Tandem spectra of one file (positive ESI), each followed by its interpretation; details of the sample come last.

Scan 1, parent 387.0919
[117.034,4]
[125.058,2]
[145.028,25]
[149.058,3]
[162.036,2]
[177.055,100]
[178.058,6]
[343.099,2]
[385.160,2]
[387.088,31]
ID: Likely formula C16H18O11 ([M+H]+, ion C16H19O11+). It comes off at 1.3 min.
Assigned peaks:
- 145.028 C9H5O2+
- 177.055 C10H9O3+
- 387.088 C16H19O11+ (precursor)
Structure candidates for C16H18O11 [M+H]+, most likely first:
- O-Feruloylgalactaric acid, COc1cc(C=CC(=O)OC(C(=O)O)C(O)C(O)C(O)C(=O)O)ccc1O 30%
- not listed 70%

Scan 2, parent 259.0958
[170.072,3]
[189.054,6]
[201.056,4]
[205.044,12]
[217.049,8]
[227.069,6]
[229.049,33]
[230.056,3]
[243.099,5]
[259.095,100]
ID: Ion formula C15H15O4+; adduct and structure open. It comes off at 1.4 min.
Assigned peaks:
- 189.054 C11H9O3+ loss of C4H6O
- 217.049 C12H9O4+ loss of C3H6
- 227.069 C14H11O3+ loss of CH4O
- 229.049 C13H9O4+ loss of C2H6
- 259.095 C15H15O4+ (precursor)

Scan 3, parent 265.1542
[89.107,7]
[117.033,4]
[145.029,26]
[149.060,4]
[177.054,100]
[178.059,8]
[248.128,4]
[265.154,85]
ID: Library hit: Feruloylputrescine; C14H20N2O3; [M+H]+; COc1cc(C=CC(=O)NCCCCN)ccc1O. Belongs to Cinnamic acids and derivatives. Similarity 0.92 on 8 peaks. It comes off at 1.4 min.
Assigned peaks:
- 89.107 C4H13N2+
- 117.033 C8H5O+
- 145.029 C9H5O2+
- 149.060 C9H9O2+
- 177.054 C10H9O3+ feruloyl acylium
- 248.128 C14H18NO3+ loss of NH3
- 265.154 C14H21N2O3+ (precursor)

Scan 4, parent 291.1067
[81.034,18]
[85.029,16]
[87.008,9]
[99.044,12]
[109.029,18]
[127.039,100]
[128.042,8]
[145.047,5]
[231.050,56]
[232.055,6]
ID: Ion formula C12H19O8+; adduct and structure open. Class: Organooxygen compounds. It comes off at 1.4 min.
Assigned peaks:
- 81.034 C5H5O+
- 85.029 C4H5O2+
- 87.008 C3H3O3+
- 99.044 C5H7O2+
- 109.029 C6H5O2+
- 127.039 C6H7O3+
- 231.050 C9H11O7+ loss of C3H8O
Structure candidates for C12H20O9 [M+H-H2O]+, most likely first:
- CC(C)OC1OC(COC(=O)CC(=O)O)C(O)C(O)C1O (in silico) 18%
- not listed 82%

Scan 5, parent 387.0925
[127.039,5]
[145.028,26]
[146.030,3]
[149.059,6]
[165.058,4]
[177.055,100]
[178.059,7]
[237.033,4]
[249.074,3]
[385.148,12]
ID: Likely formula C16H18O11 ([M+H]+, ion C16H19O11+). It comes off at 1.4 min.
Assigned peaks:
- 127.039 C6H7O3+
- 145.028 C9H5O2+
- 149.059 C9H9O2+
- 177.055 C10H9O3+
Structure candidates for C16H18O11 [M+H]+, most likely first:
- O-Feruloylgalactaric acid, COc1cc(C=CC(=O)OC(C(=O)O)C(O)C(O)C(O)C(=O)O)ccc1O 30%
- not listed 70%

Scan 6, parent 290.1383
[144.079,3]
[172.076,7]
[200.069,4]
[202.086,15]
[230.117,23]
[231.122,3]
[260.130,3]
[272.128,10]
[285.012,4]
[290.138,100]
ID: Likely formula C16H19NO4 ([M+H]+, ion C16H20NO4+). Class: Quinolines and derivatives. It comes off at 1.6 min.
Assigned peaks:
- 144.079 C10H10N+
- 172.076 C11H10NO+
- 200.069 C12H10NO2+ loss of C4H10O2
- 202.086 C12H12NO2+ loss of C4H8O2
- 230.117 C14H16NO2+ loss of C2H4O2
- 272.128 C16H18NO3+ loss of H2O
- 290.138 C16H20NO4+ (precursor)

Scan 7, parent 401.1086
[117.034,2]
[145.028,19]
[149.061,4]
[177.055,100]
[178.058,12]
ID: Likely formula C17H20O11 ([M+H]+, ion C17H21O11+). It comes off at 1.7 min.
Assigned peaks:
- 145.028 C9H5O2+
- 149.061 C9H9O2+
- 177.055 C10H9O3+

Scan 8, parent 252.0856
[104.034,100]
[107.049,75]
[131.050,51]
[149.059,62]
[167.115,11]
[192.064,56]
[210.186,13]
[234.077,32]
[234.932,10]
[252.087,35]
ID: Likely formula C12H13NO5 ([M+H]+, ion C12H14NO5+). It comes off at 1.8 min.
Assigned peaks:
- 104.034 C3H6NO3+
- 107.049 C7H7O+
- 131.050 C9H7O+
- 149.059 C9H9O2+
- 192.064 C10H10NO3+ loss of C2H4O2
- 234.077 C12H12NO4+ loss of H2O
- 252.087 C12H14NO5+ (precursor)
Structure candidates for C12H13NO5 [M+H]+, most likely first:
- O=C(O)CC(=O)NC(CC(=O)O)c1ccccc1 (in silico) 21%
- not listed 79%

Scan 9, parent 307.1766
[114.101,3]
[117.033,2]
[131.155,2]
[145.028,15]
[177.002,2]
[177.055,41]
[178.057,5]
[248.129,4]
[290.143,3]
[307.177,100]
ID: Formula C15H22N4O3, ion [M+H]+. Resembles Feruloyl agmatine (COc1cc(C=CC(=O)NCCCCN=C(N)N)ccc1O) but not peak for peak; possibly an isomer. Belongs to Phenylpropanoids and polyketides > Cinnamic acids and derivatives. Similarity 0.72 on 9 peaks. It comes off at 1.8 min.
Assigned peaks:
- 114.101 C5H12N3+
- 117.033 C8H5O+
- 145.028 C9H5O2+
- 177.055 C10H9O3+
- 248.129 C14H18NO3+ loss of CH5N3
- 307.177 C15H23N4O3+ (precursor)

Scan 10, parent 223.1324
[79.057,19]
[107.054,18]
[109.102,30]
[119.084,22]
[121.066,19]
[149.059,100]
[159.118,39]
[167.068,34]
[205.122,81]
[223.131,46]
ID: Ion formula C13H19O3+; adduct and structure open. It comes off at 1.9 min.
Assigned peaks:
- 109.102 C8H13+
- 119.084 C9H11+
- 121.066 C8H9O+
- 149.059 C9H9O2+ loss of C4H10O
- 167.068 C9H11O3+ loss of C4H8
- 205.122 C13H17O2+ loss of H2O
- 223.131 C13H19O3+ (precursor)
Structure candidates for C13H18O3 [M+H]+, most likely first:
- 6-(hydroxymethyl)-2,2,7-trimethyl-3,4-dihydrochromen-5-ol, Cc1cc2c(c(O)c1CO)CCC(C)(C)O2 15%
- 6-(1-hydroxyethyl)-2,2-dimethyl-3,4-dihydrochromen-8-ol, CC(O)c1cc(O)c2c(c1)CCC(C)(C)O2 5%
- not listed 80%

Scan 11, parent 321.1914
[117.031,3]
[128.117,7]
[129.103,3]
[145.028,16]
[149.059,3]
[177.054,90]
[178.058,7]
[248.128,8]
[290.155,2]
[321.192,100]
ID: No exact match. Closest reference: Feruloyl agmatine, COc1cc(C=CC(=O)NCCCCN=C(N)N)ccc1O ([M+H]+ 307.1765), shifted by +14.0157 (+CH2). So [M+H]+ of C16H24N4O3. Probably one more CH2 (methylated form or homolog); the site is not known. The link is tentative. It comes off at 1.9 min.
Assigned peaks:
- 128.117 C6H14N3+
- 129.103 C6H13N2O+
- 145.028 C9H5O2+
- 149.059 C9H9O2+
- 177.054 C10H9O3+
- 248.128 C14H18NO3+ loss of C2H7N3
- 321.192 C16H25N4O3+ (precursor)

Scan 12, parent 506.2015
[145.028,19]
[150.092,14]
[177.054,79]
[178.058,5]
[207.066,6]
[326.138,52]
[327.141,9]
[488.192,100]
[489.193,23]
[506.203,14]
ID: Likely formula C25H31NO10 ([M+H]+, ion C25H32NO10+). It comes off at 2.0 min.
Assigned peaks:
- 145.028 C9H5O2+
- 150.092 C9H12NO+
- 177.054 C10H9O3+
- 207.066 C11H11O4+
- 326.138 C19H20NO4+
- 488.192 C25H30NO9+ loss of H2O
- 506.203 C25H32NO10+ (precursor)

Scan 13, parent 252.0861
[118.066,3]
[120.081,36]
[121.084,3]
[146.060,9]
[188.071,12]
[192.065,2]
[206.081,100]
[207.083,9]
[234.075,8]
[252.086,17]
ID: Ion formula C12H14NO5+; adduct and structure open. Class: Carboxylic acids and derivatives. It comes off at 2.0 min.
Assigned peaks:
- 120.081 C8H10N+
- 146.060 C9H8NO+
- 188.071 C11H10NO2+ loss of CH2O2 + H2O
- 206.081 C11H12NO3+ loss of CH2O2
- 234.075 C12H12NO4+ loss of H2O
- 252.086 C12H14NO5+ (precursor)

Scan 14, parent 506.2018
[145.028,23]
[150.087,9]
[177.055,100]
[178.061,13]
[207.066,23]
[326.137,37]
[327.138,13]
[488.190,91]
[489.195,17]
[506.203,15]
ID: Likely formula C25H31NO10 ([M+H]+, ion C25H32NO10+). It comes off at 2.1 min.
Assigned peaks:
- 145.028 C9H5O2+
- 177.055 C10H9O3+
- 207.066 C11H11O4+
- 326.137 C19H20NO4+
- 488.190 C25H30NO9+ loss of H2O
- 506.203 C25H32NO10+ (precursor)

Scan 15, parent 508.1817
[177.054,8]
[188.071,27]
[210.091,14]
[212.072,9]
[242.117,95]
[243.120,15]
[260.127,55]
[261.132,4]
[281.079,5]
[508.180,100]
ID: Likely formula C24H29NO11 ([M+H]+, ion C24H30NO11+). Class: Quinolines and derivatives. It comes off at 2.1 min.
Assigned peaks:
- 177.054 C10H9O3+
- 188.071 C11H10NO2+
- 210.091 C14H12NO+
- 212.072 C13H10NO2+
- 242.117 C15H16NO2+
- 260.127 C15H18NO3+
- 281.079 C17H13O4+
- 508.180 C24H30NO11+ (precursor)

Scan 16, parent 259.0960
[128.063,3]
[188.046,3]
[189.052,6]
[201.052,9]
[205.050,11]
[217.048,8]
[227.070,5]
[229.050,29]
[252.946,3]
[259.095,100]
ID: Ion formula C15H15O4+; adduct and structure open. May be an in-source fragment. It comes off at 2.1 min.
Assigned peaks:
- 201.052 C12H9O3+ loss of C3H6O
- 205.050 C11H9O4+ loss of C4H6
- 217.048 C12H9O4+ loss of C3H6
- 227.070 C14H11O3+ loss of CH4O
- 229.050 C13H9O4+ loss of C2H6
- 259.095 C15H15O4+ (precursor)

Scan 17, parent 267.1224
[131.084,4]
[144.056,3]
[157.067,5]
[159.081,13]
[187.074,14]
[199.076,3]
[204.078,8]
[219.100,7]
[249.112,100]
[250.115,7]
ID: Ion formula C14H19O5+; adduct and structure open. It comes off at 2.2 min.
Assigned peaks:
- 159.081 C11H11O+
- 187.074 C12H11O2+ loss of C2H8O3
- 219.100 C13H15O3+ loss of CH4O2
- 249.112 C14H17O4+ loss of H2O

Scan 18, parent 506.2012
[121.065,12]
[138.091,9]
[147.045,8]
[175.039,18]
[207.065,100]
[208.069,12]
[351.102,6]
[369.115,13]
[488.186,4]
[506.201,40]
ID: Ion formula C25H32NO10+; adduct and structure open. It comes off at 2.2 min.
Assigned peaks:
- 121.065 C8H9O+
- 138.091 C8H12NO+
- 147.045 C9H7O2+
- 175.039 C10H7O3+
- 207.065 C11H11O4+
- 369.115 C17H21O9+
- 488.186 C25H30NO9+ loss of H2O
- 506.201 C25H32NO10+ (precursor)

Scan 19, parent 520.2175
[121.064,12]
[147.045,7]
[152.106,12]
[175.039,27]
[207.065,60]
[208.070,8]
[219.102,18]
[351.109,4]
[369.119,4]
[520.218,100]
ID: Likely formula C26H33NO10 ([M+H]+, ion C26H34NO10+). Class: Cinnamic acids and derivatives. It comes off at 2.2 min.
Assigned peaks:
- 121.064 C8H9O+
- 147.045 C9H7O2+
- 152.106 C9H14NO+
- 175.039 C10H7O3+
- 207.065 C11H11O4+
- 219.102 C13H15O3+
- 351.109 C17H19O8+
- 369.119 C17H21O9+
- 520.218 C26H34NO10+ (precursor)
Structure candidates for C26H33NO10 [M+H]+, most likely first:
- CNCCc1ccc(OC2OC(COC(=O)C=Cc3cc(OC)c(O)c(OC)c3)C(O)C(O)C2O)cc1 (in silico) 21%
- not listed 79%

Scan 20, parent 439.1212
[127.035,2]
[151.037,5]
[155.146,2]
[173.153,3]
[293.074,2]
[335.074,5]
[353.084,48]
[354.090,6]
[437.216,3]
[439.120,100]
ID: Likely formula C18H24O11 ([M+Na]+, ion C18H24NaO11+). Class: Tannins. It comes off at 2.3 min.
Assigned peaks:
- 127.035 C4H8NaO3+
- 173.153 C10H21O2+
- 439.120 C18H24NaO11+ (precursor)
Structure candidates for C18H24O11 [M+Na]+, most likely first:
- COc1cc(C(=O)OCC2OC(OC(C)(C)C(=O)O)C(O)C(O)C2O)ccc1O (in silico) 22%
- not listed 78%

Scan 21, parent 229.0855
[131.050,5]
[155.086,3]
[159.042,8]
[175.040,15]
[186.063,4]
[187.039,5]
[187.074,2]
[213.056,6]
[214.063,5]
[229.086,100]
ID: Likely formula C14H12O3 ([M+H]+, ion C14H13O3+). It comes off at 2.3 min.
Assigned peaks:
- 155.086 C12H11+ loss of C2H2O3
- 175.040 C10H7O3+ loss of C4H6
- 187.039 C11H7O3+ loss of C3H6
- 187.074 C12H11O2+ loss of C2H2O
- 213.056 C13H9O3+ loss of CH4
- 229.086 C14H13O3+ (precursor)
Structure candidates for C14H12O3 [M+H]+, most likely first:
- Seselin, CC1(C)C=Cc2c(ccc3ccc(=O)oc23)O1 18%
- Xanthyletin, CC1(C)C=Cc2cc3ccc(=O)oc3cc2O1 11%
- not listed 71%

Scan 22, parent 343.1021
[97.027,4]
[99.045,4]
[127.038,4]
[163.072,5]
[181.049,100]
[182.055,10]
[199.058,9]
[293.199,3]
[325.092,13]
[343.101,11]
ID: Ion formula C15H19O9+; adduct and structure open. It comes off at 2.3 min.
Assigned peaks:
- 99.045 C5H7O2+
- 181.049 C9H9O4+
- 199.058 C9H11O5+
- 325.092 C15H17O8+ loss of H2O
- 343.101 C15H19O9+ (precursor)

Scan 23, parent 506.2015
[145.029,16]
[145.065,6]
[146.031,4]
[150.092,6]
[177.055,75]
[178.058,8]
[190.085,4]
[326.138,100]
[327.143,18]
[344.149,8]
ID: Likely formula C25H31NO10 ([M+H]+, ion C25H32NO10+). Class: Fatty Acyls. It comes off at 2.4 min.
Assigned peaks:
- 145.029 C9H5O2+
- 145.065 C10H9O+
- 150.092 C9H12NO+
- 177.055 C10H9O3+
- 326.138 C19H20NO4+
- 344.149 C19H22NO5+

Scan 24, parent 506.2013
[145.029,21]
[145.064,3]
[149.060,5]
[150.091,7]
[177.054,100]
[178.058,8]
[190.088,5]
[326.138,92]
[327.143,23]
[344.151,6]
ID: Likely formula C25H31NO10 ([M+H]+, ion C25H32NO10+). Class: Fatty Acyls. It comes off at 2.4 min.
Assigned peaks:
- 145.029 C9H5O2+
- 149.060 C9H9O2+
- 150.091 C9H12NO+
- 177.054 C10H9O3+
- 326.138 C19H20NO4+
- 344.151 C19H22NO5+

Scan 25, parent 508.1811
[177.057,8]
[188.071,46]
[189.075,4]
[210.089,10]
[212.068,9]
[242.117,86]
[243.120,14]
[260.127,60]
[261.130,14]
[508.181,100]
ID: Likely formula C24H29NO11 ([M+H]+, ion C24H30NO11+). Class: Quinolines and derivatives. It comes off at 2.5 min.
Assigned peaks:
- 188.071 C11H10NO2+
- 210.089 C14H12NO+
- 212.068 C13H10NO2+
- 242.117 C15H16NO2+
- 260.127 C15H18NO3+
- 508.181 C24H30NO11+ (precursor)

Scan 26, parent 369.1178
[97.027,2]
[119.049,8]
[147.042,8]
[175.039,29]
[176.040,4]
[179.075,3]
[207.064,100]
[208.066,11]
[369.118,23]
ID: Ion formula C17H21O9+; adduct and structure open. Class: Cinnamic acids and derivatives. It comes off at 2.5 min.
Assigned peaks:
- 119.049 C8H7O+
- 147.042 C9H7O2+
- 175.039 C10H7O3+
- 207.064 C11H11O4+
- 369.118 C17H21O9+ (precursor)

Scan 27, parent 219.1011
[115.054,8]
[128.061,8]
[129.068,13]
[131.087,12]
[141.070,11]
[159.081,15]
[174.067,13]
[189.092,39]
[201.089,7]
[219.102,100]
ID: Ion formula C13H15O3+; adduct and structure open. It comes off at 2.6 min.
Assigned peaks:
- 115.054 C9H7+
- 129.068 C10H9+ loss of C3H6O3
- 141.070 C11H9+ loss of C2H6O3
- 159.081 C11H11O+ loss of C2H4O2
- 189.092 C12H13O2+ loss of CH2O
- 201.089 C13H13O2+ loss of H2O
- 219.102 C13H15O3+ (precursor)

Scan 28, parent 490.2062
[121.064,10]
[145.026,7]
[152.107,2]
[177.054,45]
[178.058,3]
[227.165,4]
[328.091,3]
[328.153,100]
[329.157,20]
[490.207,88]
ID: Likely formula C25H31NO9 ([M+H]+, ion C25H32NO9+). It comes off at 2.7 min.
Assigned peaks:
- 121.064 C8H9O+
- 145.026 C9H5O2+
- 177.054 C10H9O3+
- 227.165 C13H23O3+
- 328.153 C19H22NO4+
- 490.207 C25H32NO9+ (precursor)

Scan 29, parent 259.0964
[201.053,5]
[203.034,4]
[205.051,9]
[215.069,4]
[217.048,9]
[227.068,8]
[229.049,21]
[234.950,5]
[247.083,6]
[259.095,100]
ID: Ion formula C15H15O4+; adduct and structure open. May be an in-source fragment. It comes off at 2.7 min.
Assigned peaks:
- 201.053 C12H9O3+ loss of C3H6O
- 203.034 C11H7O4+ loss of C4H8
- 205.051 C11H9O4+ loss of C4H6
- 215.069 C13H11O3+ loss of C2H4O
- 217.048 C12H9O4+ loss of C3H6
- 227.068 C14H11O3+ loss of CH4O
- 229.049 C13H9O4+ loss of C2H6
- 259.095 C15H15O4+ (precursor)

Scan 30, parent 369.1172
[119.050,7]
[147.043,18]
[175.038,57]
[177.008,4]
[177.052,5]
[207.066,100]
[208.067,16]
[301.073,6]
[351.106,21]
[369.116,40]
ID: Ion formula C17H21O9+; adduct and structure open. Class: Cinnamic acids and derivatives. It comes off at 2.8 min.
Assigned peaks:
- 119.050 C8H7O+
- 147.043 C9H7O2+
- 175.038 C10H7O3+
- 207.066 C11H11O4+
- 351.106 C17H19O8+ loss of H2O
- 369.116 C17H21O9+ (precursor)

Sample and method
Organism or sample type: Citrus sinensis
Acquired on: maXis 4G
Preparation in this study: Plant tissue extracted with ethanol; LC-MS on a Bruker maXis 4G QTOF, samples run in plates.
Strain: Temple
Material: Budwood
Hlb disease rating: 3
Genotype: rootstock: Cleopatra Mandarin
Project: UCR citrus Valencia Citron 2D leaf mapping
